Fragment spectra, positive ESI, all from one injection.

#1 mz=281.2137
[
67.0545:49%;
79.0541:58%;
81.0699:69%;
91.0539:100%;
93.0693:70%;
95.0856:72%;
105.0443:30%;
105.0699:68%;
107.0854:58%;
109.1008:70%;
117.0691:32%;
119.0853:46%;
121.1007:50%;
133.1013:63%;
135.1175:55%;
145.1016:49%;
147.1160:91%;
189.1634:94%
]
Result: Composition C17H29O3+; not identified further. (p = 1.00). Eluted at 6.5 min.
Peak formulas, by exact mass: 189.1634: C14H21+ loss of C3H8O3 | 147.1160: C11H15+ | 145.1016: C11H13+ | 135.1175: C10H15+ | 133.1013: C10H13+ | 121.1007: C9H13+ | 119.0853: C9H11+ | 117.0691: C9H9+ | 109.1008: C8H13+ | 107.0854: C8H11+ | 105.0699: C8H9+ | 95.0856: C7H11+ | 93.0693: C7H9+ | 91.0539: C7H7+ | 81.0699: C6H9+ | 79.0541: C6H7+ | 67.0545: C5H7+

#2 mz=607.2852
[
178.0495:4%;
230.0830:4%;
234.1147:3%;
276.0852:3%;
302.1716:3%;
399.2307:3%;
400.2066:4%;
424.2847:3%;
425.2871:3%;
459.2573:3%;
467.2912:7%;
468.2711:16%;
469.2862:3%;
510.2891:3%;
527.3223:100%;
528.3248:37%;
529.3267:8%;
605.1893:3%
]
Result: No annotation. Eluted at 6.7 min.

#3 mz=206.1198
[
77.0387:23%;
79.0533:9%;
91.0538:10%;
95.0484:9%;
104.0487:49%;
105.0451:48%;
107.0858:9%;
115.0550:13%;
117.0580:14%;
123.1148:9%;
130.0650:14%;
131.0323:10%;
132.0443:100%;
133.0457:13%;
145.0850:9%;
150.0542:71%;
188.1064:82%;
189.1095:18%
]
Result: C12H16NO2+; most likely C12H15NO2 as [M+H]+. No structure assigned. (p = 0.83). Eluted at 6.6 min.
Peak formulas, by exact mass: 188.1064: C12H14NO+ loss of H2O | 150.0542: C8H8NO2+ loss of C4H8 | 132.0443: C8H6NO+ loss of C4H10O | 130.0650: C9H8N+ loss of C3H8O2 | 117.0580: C8H7N+• | 115.0550: C9H7+ loss of C3H9NO2 | 107.0858: C8H11+ loss of C4H5NO2 | 104.0487: C7H6N+ | 95.0484: C6H7O+ | 91.0538: C7H7+ | 79.0533: C6H7+ | 77.0387: C6H5+
Ranked candidates for C12H15NO2 [M+H]+: 2-amino-3-(3-methylbut-2-enyl)benzoic acid, CC(C)=CCc1cccc(C(=O)O)c1N, p=10% | not listed, p=90%

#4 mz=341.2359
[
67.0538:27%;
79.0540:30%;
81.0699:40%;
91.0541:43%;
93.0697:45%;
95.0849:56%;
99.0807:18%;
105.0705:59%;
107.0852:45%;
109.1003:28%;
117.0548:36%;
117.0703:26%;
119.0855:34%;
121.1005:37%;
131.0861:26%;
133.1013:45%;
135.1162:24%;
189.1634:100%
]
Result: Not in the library, but it fragments like Oxandrolone (CC12COC(=O)CC1CCC1C2CCC2(C)C1CCC2(C)O) offset by +34.0055 = +H2O2. So [M+H]+ of C19H32O5. Treat the relationship as a lead only. Eluted at 6.4 min.
Peak formulas, by exact mass: 189.1634: C14H21+ | 135.1162: C10H15+ | 133.1013: C10H13+ | 131.0861: C10H11+ | 121.1005: C9H13+ | 119.0855: C9H11+ | 117.0703: C9H9+ | 109.1003: C8H13+ | 107.0852: C8H11+ | 105.0705: C8H9+ | 95.0849: C7H11+ | 93.0697: C7H9+ | 91.0541: C7H7+ | 81.0699: C6H9+ | 79.0540: C6H7+ | 67.0538: C5H7+

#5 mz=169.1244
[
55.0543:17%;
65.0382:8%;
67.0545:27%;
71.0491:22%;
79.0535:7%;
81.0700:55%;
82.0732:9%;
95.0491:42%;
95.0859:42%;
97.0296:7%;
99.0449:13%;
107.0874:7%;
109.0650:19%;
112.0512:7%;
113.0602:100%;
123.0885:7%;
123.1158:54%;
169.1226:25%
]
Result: Composition C10H17O2+; not identified further. (p = 1.00). Eluted at 6.3 min.
Peak formulas, by exact mass: 169.1226: C10H17O2+ precursor | 123.1158: C9H15+ loss of CH2O2 | 113.0602: C6H9O2+ loss of C4H8 | 109.0650: C7H9O+ loss of C3H8O | 99.0449: C5H7O2+ loss of C5H10 | 95.0859: C7H11+ loss of C3H6O2 | 95.0491: C6H7O+ loss of C4H10O | 81.0700: C6H9+ loss of C4H8O2 | 79.0535: C6H7+ loss of C4H10O2 | 71.0491: C4H7O+ loss of C6H10O | 67.0545: C5H7+ | 65.0382: C5H5+ | 55.0543: C4H7+

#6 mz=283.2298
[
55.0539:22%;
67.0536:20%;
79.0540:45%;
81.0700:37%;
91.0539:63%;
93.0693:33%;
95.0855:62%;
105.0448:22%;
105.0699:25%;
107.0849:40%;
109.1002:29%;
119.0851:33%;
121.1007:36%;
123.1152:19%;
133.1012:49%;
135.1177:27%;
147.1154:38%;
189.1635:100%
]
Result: Composition C17H31O3+; not identified further. (p = 0.99). Eluted at 6.2 min.
Peak formulas, by exact mass: 189.1635: C14H21+ loss of C3H10O3 | 147.1154: C11H15+ | 133.1012: C10H13+ | 121.1007: C9H13+ | 119.0851: C9H11+ | 109.1002: C8H13+ | 107.0849: C8H11+ | 105.0699: C8H9+ | 95.0855: C7H11+ | 93.0693: C7H9+ | 91.0539: C7H7+ | 81.0700: C6H9+ | 79.0540: C6H7+ | 67.0536: C5H7+ | 55.0539: C4H7+

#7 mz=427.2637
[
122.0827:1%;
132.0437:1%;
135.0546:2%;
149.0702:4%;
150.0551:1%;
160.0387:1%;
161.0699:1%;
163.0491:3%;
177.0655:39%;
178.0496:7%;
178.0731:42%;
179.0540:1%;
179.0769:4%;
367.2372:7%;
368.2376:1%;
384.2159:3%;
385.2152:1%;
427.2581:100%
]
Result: C25H35N2O4+; most likely C25H34N2O4 as [M+H]+. No structure assigned. (p = 0.98). Eluted at 6.6 min.
Peak formulas, by exact mass: 427.2581: C25H35N2O4+ precursor | 384.2159: C23H30NO4+ loss of C2H5N | 367.2372: C23H31N2O2+ loss of C2H4O2 | 178.0731: C9H10N2O2+• | 178.0496: C9H8NO3+ | 177.0655: C9H9N2O2+ | 163.0491: C8H7N2O2+ | 149.0702: C8H9N2O+ | 135.0546: C7H7N2O+
Ranked candidates for C25H34N2O4 [M+H]+: CC(=O)OC1CCC23Oc4c(c(O)cc5c4CNC5=N)CC2(C)C(C)CCC3C1(C)C, p=18% | not listed, p=82%

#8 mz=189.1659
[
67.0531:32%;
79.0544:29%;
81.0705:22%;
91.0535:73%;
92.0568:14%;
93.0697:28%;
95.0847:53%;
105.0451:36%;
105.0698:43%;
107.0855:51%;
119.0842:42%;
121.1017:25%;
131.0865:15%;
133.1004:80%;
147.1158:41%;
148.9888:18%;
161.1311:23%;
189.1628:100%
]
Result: Composition C14H21+; not identified further. (p = 1.00). Eluted at 6.3 min.
Peak formulas, by exact mass: 189.1628: C14H21+ precursor | 161.1311: C12H17+ loss of C2H4 | 147.1158: C11H15+ loss of C3H6 | 133.1004: C10H13+ loss of C4H8 | 121.1017: C9H13+ loss of C5H8 | 119.0842: C9H11+ loss of C5H10 | 107.0855: C8H11+ loss of C6H10 | 105.0698: C8H9+ loss of C6H12 | 95.0847: C7H11+ loss of C7H10 | 93.0697: C7H9+ loss of C7H12 | 91.0535: C7H7+ loss of C7H14 | 81.0705: C6H9+ | 79.0544: C6H7+ | 67.0531: C5H7+

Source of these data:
Source: Stachybotrys
Mass spectrometer: Xevo G2 Q-Tof
Project: Stachybotrys at
